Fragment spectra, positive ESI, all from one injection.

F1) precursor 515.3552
515.3573, 71 precursor
270.1808, 52 C13H24N3O3+
246.1809, 39 C11H24N3O3+
225.1599, 9 C12H21N2O2+
171.1126, 91 C8H15N2O2+
147.1131, 69 C6H15N2O2+
143.1182, 69 C7H15N2O+
136.0754, 13 C8H10NO+
136.0619, 37 C5H6N5+
130.0856, 19 C6H12NO2+
129.1023, 51 C6H13N2O+
84.0810, 15 C5H10N+
72.0811, 100 C4H10N+
70.0655, 31 C4H8N+
Annotation?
Ion C24H47N6O6+, likely [M+H]+ of C24H46N6O6; structure open. (p = 0.97). Observed at 32 s.
Candidates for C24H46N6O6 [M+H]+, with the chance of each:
  18% CC(N)C(=O)NC(C(=O)NC(C(=O)NC(C(=O)NC(CCCCN)C(=O)O)C(C)C)C(C)C)C(C)C (in silico)
  82% not listed

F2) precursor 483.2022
408.6588, 4
356.1585, 4
311.1172, 20 C13H19N4O3S+
278.0955, 4 C13H16N3O2S+
251.8749, 3
176.0445, 4
173.0921, 6 C7H13N2O3+
110.0715, 100 C5H8N3+
86.0966, 3
80.0239, 3
70.0655, 18 C4H8N+
59.9257, 3
What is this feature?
Ion C20H31N6O6S+, likely [M+H]+ of C20H30N6O6S; structure open. (p = 0.96). Observed at 56 s.
Candidates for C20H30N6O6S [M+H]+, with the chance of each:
  23% CSCCC(NC(C)=O)C(=O)NC(Cc1cnc[nH]1)C(=O)N1CCCC1C(=O)NCC(=O)O (in silico)
  77% not listed

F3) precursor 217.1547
217.1557, 6 precursor
159.0657, 5
118.0862, 4 C5H12NO2+
85.0285, 41 C4H5O2+
84.0810, 8 C5H10N+
72.0811, 100 C4H10N+
70.0655, 6 C4H8N+
60.0812, 4 C3H10N+
55.0547, 4
What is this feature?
Ion C10H21N2O3+, likely [M+H]+ of C10H20N2O3; structure open. Likely class: Carboxylic acids and derivatives. (p = 0.98). Observed at 28 s.
Candidates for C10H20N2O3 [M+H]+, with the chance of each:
  18% Valylvaline, CC(C)C(N)C(=O)NC(C(=O)O)C(C)C
  4% 2-(2-aminopentanoylamino)-3-methylbutanoic acid, CCCC(N)C(=O)NC(C(=O)O)C(C)C
  78% not listed

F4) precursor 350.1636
350.1639, 86 precursor
332.1527, 68 C15H26NO5S+
258.1159, 62 C12H20NO3S+
230.1210, 65 C11H20NO2S+
212.1103, 98 C11H18NOS+
154.1229, 29 C9H16NO+
132.0115, 100 C4H6NO2S+
120.0808, 25 C8H10N+
109.1015, 33 C8H13+
97.0106, 34 C5H5S+
86.0966, 72 C5H12N+
86.0060, 33 C3H4NS+
84.0808, 41 C5H10N+
70.0654, 42 C4H8N+
Which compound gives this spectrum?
Ion C15H28NO6S+, likely [M+H]+ of C15H27NO6S; structure open. (p = 0.92). Observed at 159 s.
Candidates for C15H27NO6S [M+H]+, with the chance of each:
  21% O=C(CCCCCCCC1NC(C(=O)O)CS1)OCC(O)CO (in silico)
  79% not listed

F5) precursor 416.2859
416.2879, 32 precursor
175.1190, 11 C6H15N4O2+
171.1125, 12 C8H15N2O2+
147.1127, 40 C6H15N2O2+
143.1183, 23 C7H15N2O+
130.0866, 39 C6H12NO2+
129.1023, 65 C6H13N2O+
110.0714, 29 C5H8N3+
86.0966, 91 C5H12N+
84.0809, 44 C5H10N+
84.0448, 14 C4H6NO+
74.0604, 12 C3H8NO+
72.0810, 50 C4H10N+
70.0654, 100 C4H8N+
What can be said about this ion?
Ion C19H38N5O5+, likely [M+H]+ of C19H37N5O5; structure open. (p = 0.96). Observed at 30 s.

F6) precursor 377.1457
377.1457, 89 precursor
359.1350, 5 C17H19N4O5+
244.0916, 8
243.0877, 100 C12H11N4O2+
216.0774, 8 C11H10N3O2+
172.0870, 8 C10H10N3+
129.1020, 5
99.0442, 8 C5H7O2+
86.0966, 8
84.0809, 7
71.0494, 4 C4H7O+
70.0654, 19
69.0338, 12 C4H5O+
57.0340, 7 C3H5O+
Best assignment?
C17H20N4O6, [M+H]+: Riboflavin or an isomer (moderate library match). Cc1cc2nc3c(=O)[nH]c(=O)nc-3n(CC(O)C(O)C(O)CO)c2cc1C. Observed at 148 s.

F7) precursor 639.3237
323.1604, 55 C16H23N2O5+
313.1768, 27 C15H25N2O5+
295.1646, 67 C15H23N2O4+
279.1328, 25
265.1550, 41 C14H21N2O3+
263.1392, 90 C14H19N2O3+
251.1387, 43 C13H19N2O3+
218.1030, 25 C9H16NO5+
187.1445, 28 C9H19N2O2+
120.0809, 92 C8H10N+
116.0706, 100 C5H10NO2+
86.0965, 83 C5H12N+
72.0811, 32 C4H10N+
70.0655, 100 C4H8N+
What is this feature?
Ion C30H47N4O11+, likely [M+H]+ of C30H46N4O11; structure open. Likely class: Carboxylic acids and derivatives. (p = 0.91). Observed at 179 s.
Candidates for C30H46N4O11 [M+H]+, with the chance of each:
  11% CC(C)CC(NC(=O)C(NCC(=O)C(O)C(O)C(O)CO)C(C)O)C(=O)NC(Cc1ccccc1)C(=O)N1CCCC1C(=O)O (in silico)
  10% CCC(C)C(NC(=O)C(NCC(=O)C(O)C(O)C(O)CO)C(C)O)C(=O)NC(Cc1ccccc1)C(=O)N1CCCC1C(=O)O (in silico)
  79% not listed

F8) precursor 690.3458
476.2508, 15
312.1544, 16 C12H20N6O4+•
311.1724, 10 C14H23N4O4+
280.1295, 8 C13H18N3O4+
263.1021, 4 C13H15N2O4+
246.0762, 7 C13H12NO4+
197.1288, 20 C10H17N2O2+
169.1338, 61 C9H17N2O+
136.0759, 7 C8H10NO+
86.0965, 11 C5H12N+
84.0810, 4 C5H10N+
84.0444, 6 C4H6NO+
72.0810, 20 C4H10N+
70.0655, 100 C4H8N+
What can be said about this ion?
Ion C32H48N7O10+, likely [M+H]+ of C32H47N7O10; structure open. Likely class: Carboxylic acids and derivatives. (p = 0.95). Observed at 179 s.
Candidates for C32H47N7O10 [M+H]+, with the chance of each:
  21% CC(C)C(N)C(=O)NC(CC(=O)O)C(=O)N1CCCC1C(=O)NC(C(=O)NC(CC(N)=O)C(=O)NC(Cc1ccccc1)C(=O)O)C(C)C (in silico)
  79% not listed

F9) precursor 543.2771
383.2291, 5
329.1817, 62
312.1552, 27 C14H22N3O5+
232.1299, 4 C9H18N3O4+
215.1035, 8
197.1286, 55 C10H17N2O2+
196.0602, 4
169.1335, 95 C9H17N2O+
133.0608, 11 C4H9N2O3+
72.0811, 25 C4H10N+
70.0655, 100 C4H8N+
Identity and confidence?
Ion C23H39N6O9+, likely [M+H]+ of C23H38N6O9; structure open. (p = 1.00). Observed at 38 s.
Candidates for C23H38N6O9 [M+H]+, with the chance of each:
  20% CC(C)C(N)C(=O)NC(CC(=O)O)C(=O)N1CCCC1C(=O)NC(C(=O)NC(CC(N)=O)C(=O)O)C(C)C (in silico)
  80% not listed

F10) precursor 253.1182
253.1176, 9 precursor
207.1131, 20 C11H15N2O2+
172.9530, 10
166.0865, 98 C9H12NO2+
162.0916, 6 C10H12NO+
154.9422, 4
121.0844, 4
120.0809, 100 C8H10N+ phenylalanine immonium
60.0449, 67 C2H6NO+
What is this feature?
Putatively Ser-phe (C12H16N2O4, [M+H]+): NC(CO)C(=O)NC(Cc1ccccc1)C(=O)O. Observed at 42 s.

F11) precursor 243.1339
243.1344, 8 precursor
197.1286, 48 C10H17N2O2+
196.1452, 4
141.0658, 7
132.1020, 64 C6H14NO2+
129.1022, 3
129.0661, 9 C5H9N2O2+
86.0965, 100 C5H12N+
84.0810, 3 C5H10N+
84.0445, 64 C4H6NO+
83.0605, 16
70.0655, 5 C4H8N+
Annotation?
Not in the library, but it fragments like Pyroglutamylvaline (CC(C)C(NC(=O)C1CCC(=O)N1)C(=O)O) offset by +14.0157 = +CH2. 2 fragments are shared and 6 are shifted. Likely C11H18N2O4, observed as [M+H]+. Probably one more CH2 (methylated form or homolog); the site is not known. The link is tentative. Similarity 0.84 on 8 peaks. Observed at 36 s.

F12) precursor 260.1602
243.1337, 38 C11H19N2O4+
242.1500, 100 C11H20N3O3+
197.1286, 59 C10H17N2O2+
196.1443, 18 C10H18N3O+
147.1131, 20 C6H15N2O2+
132.1020, 51 C6H14NO2+
130.0865, 13 C6H12NO2+
129.1024, 22 C6H13N2O+
129.0662, 10 C5H9N2O2+
101.0708, 10 C4H9N2O+
86.0965, 77 C5H12N+
84.0809, 18 C5H10N+
84.0446, 43 C4H6NO+
83.0605, 50 C4H7N2+
Annotation?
Ion C11H22N3O4+, likely [M+H]+ of C11H21N3O4; structure open. Likely class: Carboxylic acids and derivatives. (p = 0.97). Observed at 32 s.
Candidates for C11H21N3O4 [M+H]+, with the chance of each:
  10% Gln-Ile, CCC(C)C(NC(=O)C(N)CCC(N)=O)C(=O)O
  6% Gln-Leu, CC(C)CC(NC(=O)C(N)CCC(N)=O)C(=O)O
  84% not listed

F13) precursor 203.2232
203.2227, 11 precursor
129.1387, 93 C7H17N2+
112.1121, 100
84.0809, 7 C5H10N+
72.0809, 5 C4H10N+
58.0654, 4 C3H8N+
Best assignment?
Putatively Spermine (C10H26N4, [M+H]+): NCCCNCCCCNCCCN. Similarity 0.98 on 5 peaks. Observed at 63 s.

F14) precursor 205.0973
189.0742, 7
188.0707, 100 C11H10NO2+
170.0603, 5 C11H8NO+
159.0917, 9 C10H11N2+
147.0636, 5
146.0601, 89 C9H8NO+
144.0807, 15 C10H10N+
132.0809, 7 C9H10N+
130.1424, 5
120.0809, 10
118.0650, 9 C8H8N+
113.1153, 5
Best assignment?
Putatively Tryptophan (C11H12N2O2, [M+H]+): c1(CC(N)C(=O)O)c[nH]c2ccccc12 Could also be O=C(O)CNCc1c[nH]c2ccccc12. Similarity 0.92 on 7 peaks. Observed at 49 s.

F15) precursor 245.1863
245.1847, 4 precursor
146.1177, 59 C7H16NO2+
86.0966, 53 C5H12N+
84.0809, 5 C5H10N+
72.0811, 100 C4H10N+
70.0655, 4
Annotation?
Ion C12H25N2O3+, likely [M+H]+ of C12H24N2O3; structure open. (p = 0.99). Observed at 160 s.

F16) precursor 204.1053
204.1054, 28 precursor
187.0789, 75 C9H15O2S+
158.1000, 34 C8H16NS+
141.0732, 7 C8H13S+
115.0577, 22 C6H11S+
105.0006, 14 C3H5O2S+
100.1121, 100 C6H14N+
86.9900, 19 C3H3OS+
83.0857, 11 C6H11+
81.0701, 54 C6H9+
76.0219, 13 C2H6NS+
73.0110, 12 C3H5S+
58.9955, 24 C2H3S+
55.0548, 10 C4H7+
Identity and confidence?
Composition C9H18NO2S+; not identified further. (p = 1.00). Observed at 170 s.

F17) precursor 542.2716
458.2278, 22 C24H32N3O6+
323.1610, 17 C16H23N2O5+
313.1764, 23 C15H25N2O5+
295.1653, 41 C15H23N2O4+
293.1494, 25 C15H21N2O4+
279.1709, 31 C15H23N2O3+
279.1345, 24 C14H19N2O4+
265.1547, 52 C14H21N2O3+
251.1392, 21 C13H19N2O3+
221.1288, 25 C12H17N2O2+
187.1443, 34 C9H19N2O2+
86.0966, 100 C5H12N+
72.0812, 23 C4H10N+
70.0655, 39 C4H8N+
What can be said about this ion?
Ion C25H40N3O10+, likely [M+H]+ of C25H39N3O10; structure open. (p = 0.94). Observed at 161 s.
Candidates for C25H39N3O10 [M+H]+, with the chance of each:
  16% CC(C)CC(NC(=O)C(NCC(=O)C(O)C(O)C(O)CO)C(C)O)C(=O)NC(Cc1ccccc1)C(=O)O (in silico)
  3% CCC(C)C(NC(=O)C(NCC(=O)C(O)C(O)C(O)CO)C(C)O)C(=O)NC(Cc1ccccc1)C(=O)O (in silico)
  81% not listed

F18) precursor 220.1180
220.1181, 29 precursor
202.1075, 31 C9H16NO4+
184.0970, 22 C9H14NO3+
142.0866, 7 C7H12NO2+
132.1021, 15
124.0758, 14 C7H10NO+
116.0343, 17 C4H6NO3+
103.0754, 8 C5H11O2+
98.0237, 8 C4H4NO2+
90.0550, 100 C3H8NO2+
86.0965, 13 C5H12N+
85.0649, 8 C5H9O+
72.0447, 8 C3H6NO+
60.0449, 16
What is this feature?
Putatively pantothenic acid (C9H17NO5, [M+H]+): CC(C)(CO)C(O)C(=O)NCCC(=O)O. Observed at 33 s.

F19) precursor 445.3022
314.2067, 16 C15H28N3O4+
233.1498, 78 C10H21N2O4+
215.1382, 13 C10H19N2O3+
213.1598, 32 C11H21N2O2+
187.1440, 13 C9H19N2O2+
185.1650, 66 C10H21N2O+
132.1020, 17 C6H14NO2+
129.1024, 10 C6H13N2O+
120.0811, 14 C8H10N+
86.0966, 100 C5H12N+
84.0810, 12 C5H10N+
74.0603, 56 C3H8NO+
72.0811, 47 C4H10N+
70.0654, 25 C4H8N+
What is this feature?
Ion C21H41N4O6+, likely [M+H]+ of C21H40N4O6; structure open. (p = 0.98). Observed at 178 s.

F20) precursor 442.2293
284.1604, 25 C13H22N3O4+
256.1292, 9 C11H18N3O4+
255.1447, 16
187.1080, 11 C8H15N2O3+
175.1194, 11 C6H15N4O2+
169.0974, 45 C8H13N2O2+
141.1023, 32 C7H13N2O+
131.0816, 12 C5H11N2O2+
116.0708, 28 C5H10NO2+
115.0868, 9 C5H11N2O+
101.0712, 9 C4H9N2O+
86.0966, 11 C5H12N+
84.0808, 7 C5H10N+
70.0655, 100 C4H8N+
Which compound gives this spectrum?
Ion C19H32N5O7+, likely [M+H]+ of C19H31N5O7; structure open. Likely class: Polypeptides. (p = 0.96). Observed at 32 s.
Candidates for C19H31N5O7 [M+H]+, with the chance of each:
  18% CC(NC(=O)C1CCCN1C(=O)C(C)NC(=O)C(N)CO)C(=O)N1CCCC1C(=O)O (in silico)
  82% not listed

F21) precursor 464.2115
464.2115, 100 precursor
367.1596, 19 C14H24N4NaO6+
358.9452, 5
335.1441, 5
296.1208, 5 C8H18N5O7+
217.1347, 8 C13H17N2O+
166.7940, 4
160.1267, 4
155.0807, 5
115.0873, 4 C5H11N2O+
86.0965, 7 C5H12N+
84.0811, 5 C5H10N+
72.0809, 5 C4H10N+
70.0654, 48 C4H8N+
Annotation?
Ion C19H31N5NaO7+, likely [M+Na]+ of C19H31N5O7; structure open. Another ion of the same compound would help confirm this. (p = 0.92). Observed at 31 s.

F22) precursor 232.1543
232.1548, 28 precursor
187.1445, 4
173.0810, 18 C8H13O4+
132.1019, 7 C6H14NO2+
86.0966, 6 C5H12N+
85.0286, 100 C4H5O2+
74.0603, 28 C3H8NO+
60.0813, 10 C3H10N+
Which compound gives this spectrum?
acylcarnitine; CAR 4:0; C11H21NO4; [M+H]+. Observed at 35 s.

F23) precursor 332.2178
233.1501, 51 C10H21N2O4+
201.1235, 60 C9H17N2O3+
187.1439, 8 C9H19N2O2+
183.1134, 6 C9H15N2O2+
173.1286, 68 C8H17N2O2+
138.0915, 7 C8H12NO+
132.1020, 20 C6H14NO2+
129.1023, 8 C6H13N2O+
128.1071, 43 C7H14NO+
86.0966, 23 C5H12N+
84.0809, 10 C5H10N+
74.0603, 43 C3H8NO+
72.0811, 100 C4H10N+
70.0655, 11 C4H8N+
Which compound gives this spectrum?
Ion C15H30N3O5+, likely [M+H]+ of C15H29N3O5; structure open. (p = 1.00). Observed at 140 s.
Candidates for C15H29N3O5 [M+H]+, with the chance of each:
  12% Val-Thr-Leu, CC(C)CC(NC(=O)C(NC(=O)C(N)C(C)C)C(C)O)C(=O)O
  5% Val-Thr-Ile, CCC(C)C(NC(=O)C(NC(=O)C(N)C(C)C)C(C)O)C(=O)O
  83% not listed

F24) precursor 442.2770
442.2782, 74 precursor
356.0669, 10
284.1599, 15 C13H22N3O4+
255.1451, 31 C11H19N4O3+
175.1193, 14 C6H15N4O2+
169.0973, 31 C8H13N2O2+
158.0924, 8 C6H12N3O2+
143.1180, 10 C7H15N2O+
141.1020, 17 C7H13N2O+
140.0816, 15 C6H10N3O+
116.0708, 21 C5H10NO2+
115.0867, 13 C5H11N2O+
86.0966, 12 C5H12N+
70.0655, 100 C4H8N+
Annotation?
Ion C19H36N7O5+, likely [M+H]+ of C19H35N7O5; structure open. (p = 0.93). Observed at 34 s.

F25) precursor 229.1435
229.1434, 30 precursor
173.1174, 26 C9H17O3+
155.1068, 10 C9H15O2+
137.0961, 5 C9H13O+
119.0855, 6 C9H11+
111.0804, 4
109.1013, 100 C8H13+
95.0856, 6 C7H11+
91.0543, 4 C7H7+
83.0858, 5 C6H11+
81.0701, 7 C6H9+
67.0546, 57 C5H7+
59.0497, 4
57.0340, 12 C3H5O+
What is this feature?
Ion C12H21O4+, likely [M+H]+ of C12H20O4; structure open. (p = 0.96). Observed at 187 s.

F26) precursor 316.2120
316.2123, 41 precursor
123.1171, 26 C9H15+
102.0915, 100 C5H12NO+
86.0964, 14 C5H12N+
84.0811, 5 C5H10N+
81.0702, 6 C6H9+
62.0605, 7 C2H8NO+
What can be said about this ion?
Ion C16H30NO5+, likely [M+H]+ of C16H29NO5; structure open. (p = 0.97). Observed at 119 s.
Candidates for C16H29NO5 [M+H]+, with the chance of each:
  10% COC(=O)CCC(=O)OCCN1C(C)(C)CC(O)CC1(C)C
  4% CC1(C)CC(OC(=O)CCCC(=O)O)CC(C)(C)N1CCO (in silico)
  4% COC(=O)CCC(=O)OC1CC(C)(C)N(CCO)C(C)(C)C1 (in silico)
  82% not listed

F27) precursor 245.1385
245.1382, 48 precursor
189.1124, 74 C9H17O4+
171.1018, 16 C9H15O3+
143.1069, 6
135.0806, 6 C9H11O+
125.0962, 100 C8H13O+
107.0856, 24 C8H11+
97.1013, 78 C7H13+
83.0856, 20 C6H11+
81.0702, 6 C6H9+
79.0545, 11 C6H7+
67.0546, 12 C5H7+
57.0340, 20 C3H5O+
55.0548, 27 C4H7+
Which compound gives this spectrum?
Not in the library, but it fragments like Diethyl 2-methyl-3-oxosuccinate (CCOC(=O)C(=O)C(C)C(=O)OCC) offset by +42.0470 = +C3H6. 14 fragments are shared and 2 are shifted. Formula C12H20O5, [M+H]+. The scaffold is a hypothesis. Observed at 180 s.

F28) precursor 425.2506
338.0578, 40
332.2079, 15 C17H26N5O2+
322.0626, 22
237.1349, 81 C11H17N4O2+
209.1400, 100 C10H17N4O+
164.1184, 34 C9H14N3+
138.0665, 13 C6H8N3O+
129.1026, 6 C6H13N2O+
120.0810, 17 C8H10N+
110.0714, 100 C5H8N3+
86.0968, 6 C5H12N+
84.0810, 13 C5H10N+
72.0811, 13 C4H10N+
70.0656, 26 C4H8N+
Which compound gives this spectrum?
Ion C19H33N6O5+, likely [M+H]+ of C19H32N6O5; structure open. (p = 0.97). Observed at 31 s.
Candidates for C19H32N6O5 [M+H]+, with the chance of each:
  14% CC(C)CC(NC(=O)C(NC(=O)C(N)Cc1cnc[nH]1)C(C)C)C(=O)NCC(=O)O (in silico)
  5% CCC(C)C(NC(=O)C(NC(=O)C(N)Cc1cnc[nH]1)C(C)C)C(=O)NCC(=O)O (in silico)
  81% not listed

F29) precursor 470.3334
470.3350, 26 precursor
245.1691, 7
244.1656, 100 C11H22N3O3+
226.1555, 20 C11H20N3O2+
199.1807, 14 C11H23N2O+
147.1128, 27 C6H15N2O2+
130.0864, 8 C6H12NO2+
129.1022, 32 C6H13N2O+
110.0715, 7 C5H8N3+
101.1077, 7 C5H13N2+
86.0965, 45 C5H12N+
84.0810, 26 C5H10N+
72.0810, 6 C4H10N+
70.0655, 54 C4H8N+
Best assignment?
Composition C23H44N5O5+; not identified further. (p = 1.00). Observed at 145 s.

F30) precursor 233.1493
233.1521, 12 precursor
215.1400, 4
187.1442, 14 C9H19N2O2+
173.0809, 15 C8H13O4+
169.1343, 4
132.1020, 24 C6H14NO2+
86.0965, 20 C5H12N+
86.0319, 8
85.0285, 100 C4H5O2+
74.0603, 96 C3H8NO+
60.0812, 9 C3H10N+
56.0499, 9 C3H6N+
Identity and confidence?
Ion C10H21N2O4+, likely [M+H]+ of C10H20N2O4; structure open. Likely class: Carboxylic acids and derivatives. (p = 1.00). Observed at 35 s.

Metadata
Organism or sample type: Mus musculus
MS platform: Q Exactive
Preparation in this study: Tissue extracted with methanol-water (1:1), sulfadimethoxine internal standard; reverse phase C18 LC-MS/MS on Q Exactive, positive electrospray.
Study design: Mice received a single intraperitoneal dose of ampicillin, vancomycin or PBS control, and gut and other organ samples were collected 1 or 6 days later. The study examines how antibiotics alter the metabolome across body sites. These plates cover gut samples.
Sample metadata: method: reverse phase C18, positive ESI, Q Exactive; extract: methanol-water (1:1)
Study: ABX 3D Mouse Plates 1-16
MassIVE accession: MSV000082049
